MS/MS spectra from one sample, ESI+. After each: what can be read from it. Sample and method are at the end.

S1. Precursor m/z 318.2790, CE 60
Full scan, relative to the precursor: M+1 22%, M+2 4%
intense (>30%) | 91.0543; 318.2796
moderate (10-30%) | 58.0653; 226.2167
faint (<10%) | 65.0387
Main product ions: 226.2167 C14H28NO+, 91.0543 C7H7+, 58.0653 C3H8N+. Ion C21H36NO+, likely [M]+ of C21H36NO; structure open. Likely class: Benzene and substituted derivatives. Observed at 7.2 min.
Chance of each structure for C21H36NO [M]+: 22% CC(=O)CCCCCCCCCC[N+](C)(C)Cc1ccccc1 (in silico); 78% not listed

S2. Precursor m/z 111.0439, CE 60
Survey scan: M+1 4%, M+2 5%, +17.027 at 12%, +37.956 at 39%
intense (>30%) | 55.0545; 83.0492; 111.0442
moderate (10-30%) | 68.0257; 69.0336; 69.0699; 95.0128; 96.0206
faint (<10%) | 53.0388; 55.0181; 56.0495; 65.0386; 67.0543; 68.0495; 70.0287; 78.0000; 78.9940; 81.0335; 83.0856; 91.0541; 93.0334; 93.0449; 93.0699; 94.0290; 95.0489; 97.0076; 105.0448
Fragment formulas: 95.0128 C5H3O2+, 83.0492 C5H7O+, 55.0545 C4H7+. Ion C6H7O2+, likely [M+H]+ of C6H6O2; structure open. Observed at 7.2 min.
Chance of each structure for C6H6O2 [M+H]+: 6% 2-Acetylfuran, CC(=O)c1ccco1; 6% Hydroquinone, Oc1ccc(O)cc1; 6% Resorcinol, Oc1cccc(O)c1; 4% Catechol, Oc1ccccc1O; 78% not listed

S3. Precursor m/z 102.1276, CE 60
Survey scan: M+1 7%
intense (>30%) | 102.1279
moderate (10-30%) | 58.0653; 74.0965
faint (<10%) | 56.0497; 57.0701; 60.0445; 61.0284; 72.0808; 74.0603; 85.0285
Fragments: 74.0965 C4H12N+, 72.0808 C4H10N+, 58.0653 C3H8N+, 57.0701 C4H9+. Ion formula C6H16N+; adduct and structure open. Likely class: Organonitrogen compounds. Observed at 7.3 min.

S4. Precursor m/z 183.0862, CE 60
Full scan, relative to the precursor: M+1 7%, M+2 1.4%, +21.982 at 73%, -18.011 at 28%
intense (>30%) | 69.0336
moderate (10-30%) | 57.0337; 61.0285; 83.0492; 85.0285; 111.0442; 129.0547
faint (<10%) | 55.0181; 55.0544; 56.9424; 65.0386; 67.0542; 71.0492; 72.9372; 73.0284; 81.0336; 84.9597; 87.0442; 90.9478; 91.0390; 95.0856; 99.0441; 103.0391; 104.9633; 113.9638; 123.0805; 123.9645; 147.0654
Fragment formulas: 85.0285 C4H5O2+, 83.0492 C5H7O+, 69.0336 C4H5O+, 61.0285 C2H5O2+. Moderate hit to Mannitol, C(O)C(O)C(O)C(O)C(O)CO; C6H14O6 as [M+H]+. The formula is firmer than the structure. Compound class: Organic oxygen compounds / Organooxygen compounds. Observed at 7.3 min.

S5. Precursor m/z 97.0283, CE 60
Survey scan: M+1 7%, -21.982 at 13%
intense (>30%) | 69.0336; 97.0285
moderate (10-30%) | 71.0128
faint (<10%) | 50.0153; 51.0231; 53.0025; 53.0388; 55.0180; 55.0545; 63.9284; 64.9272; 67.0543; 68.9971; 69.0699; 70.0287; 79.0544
Assigned ions: 71.0128 C3H3O2+, 69.0336 C4H5O+, 53.0025 C3HO+. Ion formula C5H5O2+; adduct and structure open. Observed at 7.3 min.

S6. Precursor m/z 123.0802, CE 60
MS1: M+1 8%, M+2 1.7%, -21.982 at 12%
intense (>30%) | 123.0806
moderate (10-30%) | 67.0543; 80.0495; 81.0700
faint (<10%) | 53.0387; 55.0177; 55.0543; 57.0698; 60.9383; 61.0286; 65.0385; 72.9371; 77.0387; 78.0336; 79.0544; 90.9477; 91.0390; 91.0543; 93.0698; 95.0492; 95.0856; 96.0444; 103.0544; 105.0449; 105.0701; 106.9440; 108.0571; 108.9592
Ion C8H11O+, likely [M+H]+ of C8H10O; structure open. Likely class: Phenols. Observed at 7.3 min.
Chance of each structure for C8H10O [M+H]+: 6% 3,4-Xylenol, Cc1ccc(O)cc1C; 4% 2-Methylbenzyl alcohol, Cc1ccccc1CO; 4% 2,4-dimethylphenol, Cc1ccc(O)c(C)c1; 4% 4-Ethylphenol, CCc1ccc(O)cc1; 4% 2,6-Xylenol, Cc1cccc(C)c1O; 78% not listed

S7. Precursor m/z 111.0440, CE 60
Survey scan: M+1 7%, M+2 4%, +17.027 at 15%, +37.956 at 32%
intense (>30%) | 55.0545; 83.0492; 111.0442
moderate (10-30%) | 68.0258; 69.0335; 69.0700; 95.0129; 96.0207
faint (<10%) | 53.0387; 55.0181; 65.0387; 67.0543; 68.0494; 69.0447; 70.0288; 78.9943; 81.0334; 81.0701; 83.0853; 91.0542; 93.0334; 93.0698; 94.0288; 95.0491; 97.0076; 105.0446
Fragment formulas: 95.0129 C5H3O2+, 83.0492 C5H7O+, 69.0335 C4H5O+, 55.0545 C4H7+. Ion formula C6H7O2+; adduct and structure open. Observed at 7.4 min.

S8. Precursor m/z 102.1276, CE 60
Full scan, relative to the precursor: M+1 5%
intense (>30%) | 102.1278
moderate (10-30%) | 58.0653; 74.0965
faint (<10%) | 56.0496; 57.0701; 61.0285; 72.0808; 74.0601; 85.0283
Main product ions: 74.0965 C4H12N+, 72.0808 C4H10N+, 58.0653 C3H8N+, 57.0701 C4H9+. Ion formula C6H16N+; adduct and structure open. Likely class: Organonitrogen compounds. Observed at 7.4 min.

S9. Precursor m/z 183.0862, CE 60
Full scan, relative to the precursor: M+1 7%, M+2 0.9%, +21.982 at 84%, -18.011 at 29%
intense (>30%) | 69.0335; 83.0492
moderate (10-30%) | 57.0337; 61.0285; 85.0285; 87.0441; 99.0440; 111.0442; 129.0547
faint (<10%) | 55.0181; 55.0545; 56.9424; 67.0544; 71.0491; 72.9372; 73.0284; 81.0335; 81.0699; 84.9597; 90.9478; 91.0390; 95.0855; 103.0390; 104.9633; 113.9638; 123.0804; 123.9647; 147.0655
Assigned ions: 85.0285 C4H5O2+, 83.0492 C5H7O+, 69.0335 C4H5O+. C6H14O6, [M+H]+: Mannitol or an isomer (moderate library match). OC(C(O)CO)C(O)C(O)CO. Class: Organic oxygen compounds / Organooxygen compounds. Observed at 7.4 min.

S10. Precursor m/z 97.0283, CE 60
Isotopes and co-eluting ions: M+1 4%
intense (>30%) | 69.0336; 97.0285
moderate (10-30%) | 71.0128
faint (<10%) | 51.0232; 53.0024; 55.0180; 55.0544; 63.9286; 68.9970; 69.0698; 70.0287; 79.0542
Main product ions: 71.0128 C3H3O2+, 69.0336 C4H5O+, 55.0180 C3H3O+, 53.0024 C3HO+. Ion formula C5H5O2+; adduct and structure open. Observed at 7.4 min.

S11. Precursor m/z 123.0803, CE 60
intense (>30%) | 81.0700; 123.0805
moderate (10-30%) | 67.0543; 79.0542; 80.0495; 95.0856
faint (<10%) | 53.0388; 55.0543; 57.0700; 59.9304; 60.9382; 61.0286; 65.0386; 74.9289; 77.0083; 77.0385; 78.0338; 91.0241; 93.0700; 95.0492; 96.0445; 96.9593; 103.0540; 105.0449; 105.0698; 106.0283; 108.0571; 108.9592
Main product ions: 95.0856 C7H11+, 95.0492 C6H7O+, 81.0700 C6H9+, 79.0542 C6H7+, 67.0543 C5H7+, 55.0543 C4H7+. Ion C8H11O+, likely [M+H]+ of C8H10O; structure open. Likely class: Phenols. Observed at 7.4 min.
Chance of each structure for C8H10O [M+H]+: 6% 3,4-Xylenol, Cc1ccc(O)cc1C; 4% 2-Methylbenzyl alcohol, Cc1ccccc1CO; 4% 2,4-dimethylphenol, Cc1ccc(O)c(C)c1; 4% 4-Ethylphenol, CCc1ccc(O)cc1; 4% 2,6-Xylenol, Cc1cccc(C)c1O; 78% not listed

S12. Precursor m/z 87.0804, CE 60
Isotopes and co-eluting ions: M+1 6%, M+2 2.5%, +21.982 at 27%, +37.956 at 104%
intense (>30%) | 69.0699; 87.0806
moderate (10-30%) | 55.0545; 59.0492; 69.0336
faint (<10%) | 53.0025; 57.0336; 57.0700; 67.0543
Peaks explained: 69.0699 C5H9+, 59.0492 C3H7O+, 55.0545 C4H7+. Ion C5H11O+, likely [M+H]+ of C5H10O; structure open. Observed at 7.5 min.
Chance of each structure for C5H10O [M+H]+: 25% Cyclopentanol, OC1CCCC1; 5% 2-Methyltetrahydrofuran, CC1CCCO1; 4% Isoprenol, C=C(C)CCO; 3% Tetrahydropyran, C1CCOCC1; 63% not listed

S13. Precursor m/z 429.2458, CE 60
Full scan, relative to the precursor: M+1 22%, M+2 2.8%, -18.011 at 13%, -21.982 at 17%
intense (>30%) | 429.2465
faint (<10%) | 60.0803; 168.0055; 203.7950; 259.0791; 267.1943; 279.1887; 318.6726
Unassigned. Observed at 7.5 min.

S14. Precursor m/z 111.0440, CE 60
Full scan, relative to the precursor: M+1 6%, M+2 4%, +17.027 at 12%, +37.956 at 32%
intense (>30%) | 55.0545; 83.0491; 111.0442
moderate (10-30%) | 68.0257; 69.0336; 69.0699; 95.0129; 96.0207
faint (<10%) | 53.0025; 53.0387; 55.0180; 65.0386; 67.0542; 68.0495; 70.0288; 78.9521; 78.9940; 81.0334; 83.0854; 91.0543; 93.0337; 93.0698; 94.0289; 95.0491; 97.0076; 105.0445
Main product ions: 83.0491 C5H7O+, 55.0545 C4H7+. Ion formula C6H7O2+; adduct and structure open. Observed at 7.5 min.

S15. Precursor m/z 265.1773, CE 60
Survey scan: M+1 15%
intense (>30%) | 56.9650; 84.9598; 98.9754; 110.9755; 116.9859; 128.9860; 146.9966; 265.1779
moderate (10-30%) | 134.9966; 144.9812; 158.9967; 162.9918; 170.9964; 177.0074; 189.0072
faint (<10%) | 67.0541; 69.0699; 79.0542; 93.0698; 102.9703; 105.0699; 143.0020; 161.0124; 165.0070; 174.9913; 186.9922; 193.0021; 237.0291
Unassigned. Observed at 7.6 min.

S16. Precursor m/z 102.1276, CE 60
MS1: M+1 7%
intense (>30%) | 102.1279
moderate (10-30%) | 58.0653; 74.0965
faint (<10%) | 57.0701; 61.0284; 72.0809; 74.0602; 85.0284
Assigned ions: 74.0965 C4H12N+, 58.0653 C3H8N+. Ion formula C6H16N+; adduct and structure open. Likely class: Organonitrogen compounds. Observed at 7.6 min.

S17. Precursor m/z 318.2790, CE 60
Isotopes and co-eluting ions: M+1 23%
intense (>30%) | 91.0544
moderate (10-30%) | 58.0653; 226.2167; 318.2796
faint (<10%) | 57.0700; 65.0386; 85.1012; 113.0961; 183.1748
Fragment formulas: 91.0544 C7H7+, 58.0653 C3H8N+. Ion formula C21H36NO+; adduct and structure open. Likely class: Benzene and substituted derivatives. Observed at 7.6 min.

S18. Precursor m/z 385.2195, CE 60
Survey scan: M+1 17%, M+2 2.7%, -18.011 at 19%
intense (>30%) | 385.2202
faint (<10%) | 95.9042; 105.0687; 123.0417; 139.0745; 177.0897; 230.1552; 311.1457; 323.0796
No confident match or formula. Observed at 7.6 min.

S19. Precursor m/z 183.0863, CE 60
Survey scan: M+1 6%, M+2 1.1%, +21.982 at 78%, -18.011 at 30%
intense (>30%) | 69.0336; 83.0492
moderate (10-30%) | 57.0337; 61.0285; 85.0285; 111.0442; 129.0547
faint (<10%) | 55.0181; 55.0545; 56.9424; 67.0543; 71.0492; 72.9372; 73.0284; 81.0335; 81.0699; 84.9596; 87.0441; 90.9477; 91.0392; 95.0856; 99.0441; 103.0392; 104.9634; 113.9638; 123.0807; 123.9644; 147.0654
Level 3: C6H14O6 | [M+H]+ | Mannitol or isomer | OC(CO)C(O)C(O)C(O)CO. Class: Organic oxygen compounds / Organooxygen compounds. Observed at 7.6 min.

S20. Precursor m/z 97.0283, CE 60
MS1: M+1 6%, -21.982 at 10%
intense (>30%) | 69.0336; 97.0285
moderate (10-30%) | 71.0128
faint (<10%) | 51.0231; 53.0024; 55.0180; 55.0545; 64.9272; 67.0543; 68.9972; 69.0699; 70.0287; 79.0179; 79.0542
Fragment formulas: 71.0128 C3H3O2+, 69.0336 C4H5O+, 53.0024 C3HO+. Ion formula C5H5O2+; adduct and structure open. Observed at 7.6 min.

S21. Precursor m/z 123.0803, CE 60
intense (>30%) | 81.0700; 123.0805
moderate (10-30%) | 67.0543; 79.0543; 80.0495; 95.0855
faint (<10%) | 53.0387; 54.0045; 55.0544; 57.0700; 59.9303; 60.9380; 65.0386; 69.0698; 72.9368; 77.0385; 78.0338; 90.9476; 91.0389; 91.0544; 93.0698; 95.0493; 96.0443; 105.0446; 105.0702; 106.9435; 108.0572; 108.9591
Fragments: 81.0700 C6H9+, 67.0543 C5H7+. Ion C8H11O+, likely [M+H]+ of C8H10O; structure open. Likely class: Phenols. Observed at 7.6 min.
Chance of each structure for C8H10O [M+H]+: 6% 3,4-Xylenol, Cc1ccc(O)cc1C; 4% 2-Methylbenzyl alcohol, Cc1ccccc1CO; 4% 2,4-dimethylphenol, Cc1ccc(O)c(C)c1; 4% 4-Ethylphenol, CCc1ccc(O)cc1; 4% 2,6-Xylenol, Cc1cccc(C)c1O; 78% not listed

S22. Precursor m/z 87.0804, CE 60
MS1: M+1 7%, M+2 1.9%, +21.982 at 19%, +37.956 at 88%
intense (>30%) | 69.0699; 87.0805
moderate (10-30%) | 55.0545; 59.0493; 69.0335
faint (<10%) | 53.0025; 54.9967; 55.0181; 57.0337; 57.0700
Main product ions: 69.0699 C5H9+, 59.0493 C3H7O+, 57.0700 C4H9+, 55.0545 C4H7+. Ion C5H11O+, likely [M+H]+ of C5H10O; structure open. Observed at 7.6 min.
Chance of each structure for C5H10O [M+H]+: 25% Cyclopentanol, OC1CCCC1; 5% 2-Methyltetrahydrofuran, CC1CCCO1; 4% Isoprenol, C=C(C)CCO; 3% Tetrahydropyran, C1CCOCC1; 63% not listed

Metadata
Organism: Cormus domestica
Mass spectrometer: Thermo Q Exactive Orbitrap
Method: positive mode, data-dependent top5 MS2
Extract: ethanol:water 4:1
Material: fruit
Time: T2 (ripening stage 2)
Sample: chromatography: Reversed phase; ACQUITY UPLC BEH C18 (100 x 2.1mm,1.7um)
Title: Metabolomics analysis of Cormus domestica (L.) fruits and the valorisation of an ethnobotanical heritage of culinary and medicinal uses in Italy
